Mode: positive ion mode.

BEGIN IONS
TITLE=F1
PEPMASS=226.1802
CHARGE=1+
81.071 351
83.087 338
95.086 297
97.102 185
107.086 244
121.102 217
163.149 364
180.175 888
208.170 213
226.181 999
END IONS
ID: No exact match. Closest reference: FA 13:1;O2 ([M+H-H2O]+ 227.1642), shifted by -0.9840 (+HN -O). (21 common, 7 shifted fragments) Ion formula C13H24NO2+. Reads as O replaced by NH (such as acid to amide). The formula is firmer than the structure.
Peaks: 226.181 C13H24NO2+ (precursor); 180.175 C12H22N+; 163.149 C12H19+; 121.102 C9H13+; 107.086 C8H11+; 97.102 C7H13+; 95.086 C7H11+; 83.087 C6H11+; 81.071 C6H9+

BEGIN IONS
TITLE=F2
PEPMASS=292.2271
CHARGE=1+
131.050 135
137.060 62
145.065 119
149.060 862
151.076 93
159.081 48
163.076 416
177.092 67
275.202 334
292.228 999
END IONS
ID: Composition C18H30NO2+; not identified further. Estimated probability 1.00.
Peaks: 292.228 C18H30NO2+ (precursor); 275.202 C18H27O2+; 177.092 C11H13O2+; 163.076 C10H11O2+; 159.081 C11H11O+; 151.076 C9H11O2+; 149.060 C9H9O2+; 145.065 C10H9O+; 137.060 C8H9O2+; 131.050 C9H7O+

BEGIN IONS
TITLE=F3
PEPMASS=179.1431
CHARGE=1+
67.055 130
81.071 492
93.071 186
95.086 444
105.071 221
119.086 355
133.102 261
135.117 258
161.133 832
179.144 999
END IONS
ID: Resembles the [M+H-2H2O]+ spectrum of 12-Hydroxy lauric acid (O=C(O)CCCCCCCCCCCO, m/z 181.1587); the precursor differs by -H2. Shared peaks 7, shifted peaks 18. That gives C12H19O+.
Peaks: 179.144 C12H19O+ (precursor); 161.133 C12H17+; 135.117 C10H15+; 133.102 C10H13+; 119.086 C9H11+; 105.071 C8H9+; 95.086 C7H11+; 93.071 C7H9+; 81.071 C6H9+; 67.055 C5H7+

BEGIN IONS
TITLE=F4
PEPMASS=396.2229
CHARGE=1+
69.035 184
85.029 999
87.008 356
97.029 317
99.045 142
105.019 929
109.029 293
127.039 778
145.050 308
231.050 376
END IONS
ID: Ion C17H34NO9+, likely [M+NH4]+ of C17H30O9; structure open. Class: Fatty Acyls. Estimated probability 0.99.
Candidates for C17H30O9 [M+NH4]+, with the chance of each: CCCCCCCCOC1OC(COC(=O)CC(=O)O)C(O)C(O)C1O (in silico), p=0.17; not listed, p=0.83
Peaks: 145.050 C6H9O4+; 127.039 C6H7O3+; 109.029 C6H5O2+; 105.019 C3H5O4+; 99.045 C5H7O2+; 97.029 C5H5O2+; 87.008 C3H3O3+; 85.029 C4H5O2+; 69.035 C4H5O+

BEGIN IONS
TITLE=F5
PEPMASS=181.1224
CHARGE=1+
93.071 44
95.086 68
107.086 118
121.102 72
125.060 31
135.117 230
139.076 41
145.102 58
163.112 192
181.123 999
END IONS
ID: Dihydroactinidiolide, C11H16O2, [M+H]+, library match (level 2). SMILES CC1(C)CCCC2(C)OC(=O)C=C12. Belongs to Benzofurans.
Peaks: 181.123 C11H17O2+ (precursor); 163.112 C11H15O+; 145.102 C11H13+; 139.076 C8H11O2+; 135.117 C10H15+; 125.060 C7H9O2+; 121.102 C9H13+; 107.086 C8H11+; 95.086 C7H11+; 93.071 C7H9+

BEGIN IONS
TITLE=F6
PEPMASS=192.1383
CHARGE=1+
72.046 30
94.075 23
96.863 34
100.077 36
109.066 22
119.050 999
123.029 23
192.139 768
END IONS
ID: Composition C12H18NO+; not identified further. Class: Benzene and substituted derivatives. Estimated probability 1.00.
Peaks: 192.139 C12H18NO+ (precursor); 119.050 C8H7O+

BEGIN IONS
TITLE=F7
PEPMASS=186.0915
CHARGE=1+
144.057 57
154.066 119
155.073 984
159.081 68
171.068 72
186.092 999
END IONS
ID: Composition C12H12NO+; not identified further. Estimated probability 0.93.
Peaks: 186.092 C12H12NO+ (precursor); 159.081 C11H11O+; 155.073 C11H9N+•; 154.066 C11H8N+

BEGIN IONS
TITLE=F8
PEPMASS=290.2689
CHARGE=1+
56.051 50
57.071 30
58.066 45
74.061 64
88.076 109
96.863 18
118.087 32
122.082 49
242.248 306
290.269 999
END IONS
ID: Composition C16H36NO3+; not identified further. Class: Organonitrogen compounds. Estimated probability 0.99.
Peaks: 290.269 C16H36NO3+ (precursor); 242.248 C15H32NO+; 122.082 C4H12NO3+; 118.087 C5H12NO2+; 88.076 C4H10NO+; 74.061 C3H8NO+; 58.066 C3H8N+; 57.071 C4H9+; 56.051 C3H6N+

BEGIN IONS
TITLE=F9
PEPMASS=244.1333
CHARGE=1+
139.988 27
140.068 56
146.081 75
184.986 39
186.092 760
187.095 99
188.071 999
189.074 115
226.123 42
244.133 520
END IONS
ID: Composition C15H18NO2+; not identified further. Estimated probability 0.93.
Peaks: 244.133 C15H18NO2+ (precursor); 226.123 C15H16NO+; 188.071 C11H10NO2+; 186.092 C12H12NO+

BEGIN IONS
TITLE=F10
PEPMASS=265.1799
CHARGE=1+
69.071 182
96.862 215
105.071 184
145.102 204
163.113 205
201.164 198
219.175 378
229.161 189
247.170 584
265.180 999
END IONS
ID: Composition C16H25O3+; not identified further. Estimated probability 0.99.
Candidates for C16H24O3 [M+H]+, with the chance of each: dinor-OPDA, CCC=CCC1C(=O)C=CC1CCCCCC(=O)O, p=0.38; not listed, p=0.62
Peaks: 265.180 C16H25O3+ (precursor); 247.170 C16H23O2+; 229.161 C16H21O+; 219.175 C15H23O+; 163.113 C11H15O+; 145.102 C11H13+; 105.071 C8H9+; 69.071 C5H9+

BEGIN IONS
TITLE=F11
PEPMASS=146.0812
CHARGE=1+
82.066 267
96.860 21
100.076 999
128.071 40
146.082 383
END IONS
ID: Composition C6H12NO3+; not identified further. Class: Carboxylic acids and derivatives. Estimated probability 1.00.
Peaks: 146.082 C6H12NO3+ (precursor); 100.076 C5H10NO+; 82.066 C5H8N+

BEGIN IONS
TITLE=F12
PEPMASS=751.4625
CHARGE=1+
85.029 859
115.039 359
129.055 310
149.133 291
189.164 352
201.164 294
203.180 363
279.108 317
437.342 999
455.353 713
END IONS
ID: Neutral formula C41H66O12 ([M+H]+); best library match alpha-Hederin, SMILES O=C(O)C12CCC(C)(C)CC1C1=CCC3C4(C)CCC(OC5OCC(O)C(O)C5OC5OC(C)C(O)C(O)C5O)C(C)(CO)C4CCC3(C)C1(C)CC2. Stereochemistry is not determined. Compound class: Lipids and lipid-like molecules > Prenol lipids.
Peaks: 455.353 C30H47O3+; 437.342 C30H45O2+; 279.108 C11H19O8+; 203.180 C15H23+; 201.164 C15H21+; 189.164 C14H21+; 149.133 C11H17+; 129.055 C6H9O3+; 115.039 C5H7O3+; 85.029 C4H5O2+

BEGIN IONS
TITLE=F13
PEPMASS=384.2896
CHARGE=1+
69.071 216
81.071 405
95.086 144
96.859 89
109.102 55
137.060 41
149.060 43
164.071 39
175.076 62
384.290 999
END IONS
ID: Composition C25H38NO2+; not identified further. Class: Prenol lipids. Estimated probability 0.94.
Peaks: 384.290 C25H38NO2+ (precursor); 175.076 C11H11O2+; 164.071 C9H10NO2+; 149.060 C9H9O2+; 137.060 C8H9O2+; 109.102 C8H13+; 95.086 C7H11+; 81.071 C6H9+; 69.071 C5H9+

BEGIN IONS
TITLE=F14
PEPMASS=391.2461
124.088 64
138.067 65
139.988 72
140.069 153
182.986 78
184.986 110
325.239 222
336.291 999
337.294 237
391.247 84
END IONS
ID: No confident match or formula.

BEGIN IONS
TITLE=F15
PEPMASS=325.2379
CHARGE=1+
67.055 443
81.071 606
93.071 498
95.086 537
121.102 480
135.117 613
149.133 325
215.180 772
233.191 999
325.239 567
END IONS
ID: Composition C19H33O4+; not identified further. Estimated probability 1.00. Possibly an in-source product of F14.
Peaks: 325.239 C19H33O4+ (precursor); 233.191 C16H25O+; 215.180 C16H23+; 149.133 C11H17+; 135.117 C10H15+; 121.102 C9H13+; 95.086 C7H11+; 93.071 C7H9+; 81.071 C6H9+; 67.055 C5H7+

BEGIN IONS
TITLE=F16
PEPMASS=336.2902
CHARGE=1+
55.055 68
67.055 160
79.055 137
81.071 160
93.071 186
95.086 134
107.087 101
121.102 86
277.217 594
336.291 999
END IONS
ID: Composition C21H38NO2+; not identified further. Class: Organonitrogen compounds. Estimated probability 1.00. May be an in-source fragment of F14.
Peaks: 336.291 C21H38NO2+ (precursor); 277.217 C18H29O2+; 121.102 C9H13+; 107.087 C8H11+; 95.086 C7H11+; 93.071 C7H9+; 81.071 C6H9+; 79.055 C6H7+; 67.055 C5H7+; 55.055 C4H7+

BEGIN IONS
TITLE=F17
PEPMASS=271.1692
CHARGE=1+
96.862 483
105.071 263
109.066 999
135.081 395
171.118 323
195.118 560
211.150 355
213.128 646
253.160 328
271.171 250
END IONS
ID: Composition C18H23O2+; not identified further. May be an in-source fragment. Estimated probability 0.99.
Peaks: 271.171 C18H23O2+ (precursor); 253.160 C18H21O+; 213.128 C15H17O+; 211.150 C16H19+; 195.118 C15H15+; 171.118 C13H15+; 135.081 C9H11O+; 109.066 C7H9O+; 105.071 C8H9+

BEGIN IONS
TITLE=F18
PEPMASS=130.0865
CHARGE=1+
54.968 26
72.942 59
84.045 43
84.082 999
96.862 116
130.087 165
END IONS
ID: Ion C6H12NO2+, likely [M+H]+ of C6H11NO2; structure open. Class: Carboxylic acids and derivatives. Estimated probability 0.98.
Candidates for C6H11NO2 [M+H]+, with the chance of each: cycloleucine, NC1(C(=O)O)CCCC1, p=0.34; not listed, p=0.66
Peaks: 130.087 C6H12NO2+ (precursor); 84.082 C5H10N+; 84.045 C4H6NO+

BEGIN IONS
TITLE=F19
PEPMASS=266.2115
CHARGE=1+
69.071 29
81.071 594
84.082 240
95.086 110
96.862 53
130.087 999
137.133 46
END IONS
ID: Ion C16H28NO2+, likely [M+H]+ of C16H27NO2; structure open. Class: Carboxylic acids and derivatives. Estimated probability 0.92.
Candidates for C16H27NO2 [M+H]+, with the chance of each: CC(C)=CCCC(C)=CCOC(=O)CN1CCCC1 (in silico), p=0.08; CC(C)=CCCC(C)=CCN1CCCCC1C(=O)O (in silico), p=0.03; not listed, p=0.89
Peaks: 137.133 C10H17+; 130.087 C6H12NO2+; 95.086 C7H11+; 84.082 C5H10N+; 81.071 C6H9+

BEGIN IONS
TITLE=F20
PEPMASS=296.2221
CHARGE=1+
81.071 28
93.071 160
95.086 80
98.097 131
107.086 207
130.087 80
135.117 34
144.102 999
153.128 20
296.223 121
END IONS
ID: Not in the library, but it fragments like a known compound (CCCCCCCCCC(=O)N=C(C(=O)O)C(C)C) offset by +26.0157 = +C2H2. (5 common, 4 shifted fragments) Likely C17H29NO3, observed as [M+H]+. Most simply C2H2 more (two carbons and a double bond), position undetermined. The formula is firmer than the structure. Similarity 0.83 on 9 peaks.
Peaks: 296.223 C17H30NO3+ (precursor); 153.128 C10H17O+; 144.102 C7H14NO2+; 135.117 C10H15+; 107.086 C8H11+; 98.097 C6H12N+; 95.086 C7H11+; 93.071 C7H9+; 81.071 C6H9+

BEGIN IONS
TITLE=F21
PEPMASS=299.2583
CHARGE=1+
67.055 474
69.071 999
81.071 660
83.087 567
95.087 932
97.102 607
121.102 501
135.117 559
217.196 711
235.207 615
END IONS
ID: Composition C18H35O3+; not identified further. Estimated probability 1.00.
Peaks: 235.207 C16H27O+; 217.196 C16H25+; 135.117 C10H15+; 121.102 C9H13+; 97.102 C7H13+; 95.087 C7H11+; 83.087 C6H11+; 81.071 C6H9+; 69.071 C5H9+; 67.055 C5H7+

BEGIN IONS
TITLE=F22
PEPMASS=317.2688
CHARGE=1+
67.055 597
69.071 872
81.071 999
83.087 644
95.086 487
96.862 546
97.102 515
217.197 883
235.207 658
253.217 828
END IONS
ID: Ion C18H37O4+, likely [M+H]+ of C18H36O4; structure open. Class: Fatty Acyls. Estimated probability 0.99.
Candidates for C18H36O4 [M+H]+, with the chance of each: ethyl 10,16-dihydroxyhexadecanoate, CCOC(=O)CCCCCCCCC(O)CCCCCCO, p=0.38; ethyl 9,16-dihydroxyhexadecanoate, CCOC(=O)CCCCCCCC(O)CCCCCCCO, p=0.20; not listed, p=0.42
Peaks: 253.217 C16H29O2+; 235.207 C16H27O+; 217.197 C16H25+; 97.102 C7H13+; 95.086 C7H11+; 83.087 C6H11+; 81.071 C6H9+; 69.071 C5H9+; 67.055 C5H7+

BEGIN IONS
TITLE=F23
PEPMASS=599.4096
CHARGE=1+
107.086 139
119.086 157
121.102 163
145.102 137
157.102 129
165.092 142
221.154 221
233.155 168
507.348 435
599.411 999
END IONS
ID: Composition C40H55O4+; not identified further. Class: Prenol lipids. Estimated probability 0.99.
Peaks: 599.411 C40H55O4+ (precursor); 507.348 C33H47O4+; 233.155 C15H21O2+; 165.092 C10H13O2+; 157.102 C12H13+; 145.102 C11H13+; 121.102 C9H13+; 119.086 C9H11+; 107.086 C8H11+

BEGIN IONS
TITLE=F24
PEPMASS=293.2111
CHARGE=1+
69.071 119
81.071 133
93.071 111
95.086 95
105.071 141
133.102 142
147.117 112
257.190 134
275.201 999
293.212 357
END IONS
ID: Composition C18H29O3+; not identified further. Estimated probability 1.00.
Peaks: 293.212 C18H29O3+ (precursor); 275.201 C18H27O2+; 257.190 C18H25O+; 147.117 C11H15+; 133.102 C10H13+; 105.071 C8H9+; 95.086 C7H11+; 93.071 C7H9+; 81.071 C6H9+; 69.071 C5H9+

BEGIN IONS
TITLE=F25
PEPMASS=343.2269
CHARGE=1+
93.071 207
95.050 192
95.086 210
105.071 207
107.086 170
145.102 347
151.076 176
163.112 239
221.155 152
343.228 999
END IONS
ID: Composition C22H31O3+; not identified further. Estimated probability 1.00.
Peaks: 343.228 C22H31O3+ (precursor); 221.155 C14H21O2+; 163.112 C11H15O+; 151.076 C9H11O2+; 145.102 C11H13+; 107.086 C8H11+; 105.071 C8H9+; 95.086 C7H11+; 95.050 C6H7O+; 93.071 C7H9+

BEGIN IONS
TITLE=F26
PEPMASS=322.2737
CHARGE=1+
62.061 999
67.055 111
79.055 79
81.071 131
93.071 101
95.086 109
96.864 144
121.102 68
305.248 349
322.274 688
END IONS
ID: Lipid: NAE 18:3 (C20H35NO2, [M+H]+).
Peaks: 322.274 C20H36NO2+ (precursor); 305.248 C20H33O2+; 121.102 C9H13+; 95.086 C7H11+; 93.071 C7H9+; 81.071 C6H9+; 79.055 C6H7+; 67.055 C5H7+; 62.061 C2H8NO+

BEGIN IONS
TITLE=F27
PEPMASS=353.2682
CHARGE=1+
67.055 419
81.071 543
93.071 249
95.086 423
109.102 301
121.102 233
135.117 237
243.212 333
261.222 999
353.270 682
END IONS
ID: Composition C21H37O4+; not identified further. Class: Fatty Acyls. Estimated probability 1.00.
Peaks: 353.270 C21H37O4+ (precursor); 261.222 C18H29O+; 243.212 C18H27+; 135.117 C10H15+; 121.102 C9H13+; 109.102 C8H13+; 95.086 C7H11+; 93.071 C7H9+; 81.071 C6H9+; 67.055 C5H7+

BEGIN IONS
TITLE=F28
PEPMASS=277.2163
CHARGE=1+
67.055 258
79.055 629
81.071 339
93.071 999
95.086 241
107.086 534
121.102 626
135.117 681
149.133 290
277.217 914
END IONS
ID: Composition C18H29O2+; not identified further. Estimated probability 1.00.
Peaks: 277.217 C18H29O2+ (precursor); 149.133 C11H17+; 135.117 C10H15+; 121.102 C9H13+; 107.086 C8H11+; 95.086 C7H11+; 93.071 C7H9+; 81.071 C6H9+; 79.055 C6H7+; 67.055 C5H7+

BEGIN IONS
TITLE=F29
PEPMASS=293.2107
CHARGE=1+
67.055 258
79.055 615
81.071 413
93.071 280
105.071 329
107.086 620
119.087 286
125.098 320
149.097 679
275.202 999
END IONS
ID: Composition C18H29O3+; not identified further. Class: Fatty Acyls. Estimated probability 1.00.
Peaks: 275.202 C18H27O2+; 149.097 C10H13O+; 125.098 C8H13O+; 119.087 C9H11+; 107.086 C8H11+; 105.071 C8H9+; 93.071 C7H9+; 81.071 C6H9+; 79.055 C6H7+; 67.055 C5H7+

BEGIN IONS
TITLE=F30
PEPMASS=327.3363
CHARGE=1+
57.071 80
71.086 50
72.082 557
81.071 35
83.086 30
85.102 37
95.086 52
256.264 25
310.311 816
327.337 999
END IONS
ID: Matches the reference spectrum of palmitoylputrescine. Formula C20H42N2O, ion [M+H]+, structure CCCCCCCCCCCCCCCC(=O)NCCCCN. Branching and double-bond position are not determined by this spectrum. (Lipids and lipid-like molecules / Fatty Acyls).
Peaks: 327.337 C20H43N2O+ (precursor); 310.311 C20H40NO+; 256.264 C16H34NO+; 95.086 C7H11+; 85.102 C6H13+; 83.086 C6H11+; 81.071 C6H9+; 72.082 C4H10N+; 71.086 C5H11+; 57.071 C4H9+

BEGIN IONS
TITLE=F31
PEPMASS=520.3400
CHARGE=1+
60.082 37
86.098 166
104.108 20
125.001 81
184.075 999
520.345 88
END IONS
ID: lysophosphatidylcholine; LPC 18:2; C26H50NO7P; [M+H]+.
Peaks: 520.345 C26H51NO7P+ (precursor); 184.075 C5H15NO4P+; 125.001 C2H6O4P+; 86.098 C5H12N+

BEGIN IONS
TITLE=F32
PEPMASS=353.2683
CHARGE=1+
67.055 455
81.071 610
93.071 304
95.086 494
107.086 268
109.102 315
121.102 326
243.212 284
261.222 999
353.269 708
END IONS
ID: Composition C21H37O4+; not identified further. Class: Fatty Acyls. Estimated probability 1.00.
Peaks: 353.269 C21H37O4+ (precursor); 261.222 C18H29O+; 243.212 C18H27+; 121.102 C9H13+; 109.102 C8H13+; 107.086 C8H11+; 95.086 C7H11+; 93.071 C7H9+; 81.071 C6H9+; 67.055 C5H7+

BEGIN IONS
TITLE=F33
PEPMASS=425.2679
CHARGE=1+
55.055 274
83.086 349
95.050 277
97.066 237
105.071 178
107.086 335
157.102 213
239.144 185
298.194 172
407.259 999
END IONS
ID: Composition C27H37O4+; not identified further. Estimated probability 0.94.
Peaks: 407.259 C27H35O3+; 298.194 C20H26O2+•; 239.144 C17H19O+; 157.102 C12H13+; 107.086 C8H11+; 105.071 C8H9+; 97.066 C6H9O+; 95.050 C6H7O+; 83.086 C6H11+; 55.055 C4H7+

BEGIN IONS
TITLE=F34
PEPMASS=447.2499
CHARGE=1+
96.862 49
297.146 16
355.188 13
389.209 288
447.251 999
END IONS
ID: Composition C27H36NaO4+; not identified further. This ion alone may not settle the call. Estimated probability 0.92.
Peaks: 447.251 C27H36NaO4+ (precursor); 389.209 C24H30NaO3+; 355.188 C20H28NaO4+

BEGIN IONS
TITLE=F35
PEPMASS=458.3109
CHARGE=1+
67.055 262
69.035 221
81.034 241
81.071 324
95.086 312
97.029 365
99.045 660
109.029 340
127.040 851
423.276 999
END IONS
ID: Ion C24H44NO7+, likely [M+NH4]+ of C24H40O7; structure open. Estimated probability 0.98.
Peaks: 423.276 C24H39O6+; 127.040 C6H7O3+; 109.029 C6H5O2+; 99.045 C5H7O2+; 97.029 C5H5O2+; 95.086 C7H11+; 81.071 C6H9+; 81.034 C5H5O+; 69.035 C4H5O+; 67.055 C5H7+

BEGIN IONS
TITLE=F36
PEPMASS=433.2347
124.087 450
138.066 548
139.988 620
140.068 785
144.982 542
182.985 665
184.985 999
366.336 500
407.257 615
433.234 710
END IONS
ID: No annotation.

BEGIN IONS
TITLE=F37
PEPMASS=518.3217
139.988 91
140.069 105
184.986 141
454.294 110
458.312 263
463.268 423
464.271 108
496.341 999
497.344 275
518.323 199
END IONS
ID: Unknown.

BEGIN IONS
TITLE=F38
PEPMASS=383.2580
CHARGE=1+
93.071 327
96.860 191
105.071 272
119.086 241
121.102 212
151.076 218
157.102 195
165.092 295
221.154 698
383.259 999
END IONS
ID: Composition C25H35O3+; not identified further. Estimated probability 1.00.
Peaks: 383.259 C25H35O3+ (precursor); 221.154 C14H21O2+; 165.092 C10H13O2+; 157.102 C12H13+; 151.076 C9H11O2+; 121.102 C9H13+; 119.086 C9H11+; 105.071 C8H9+; 93.071 C7H9+
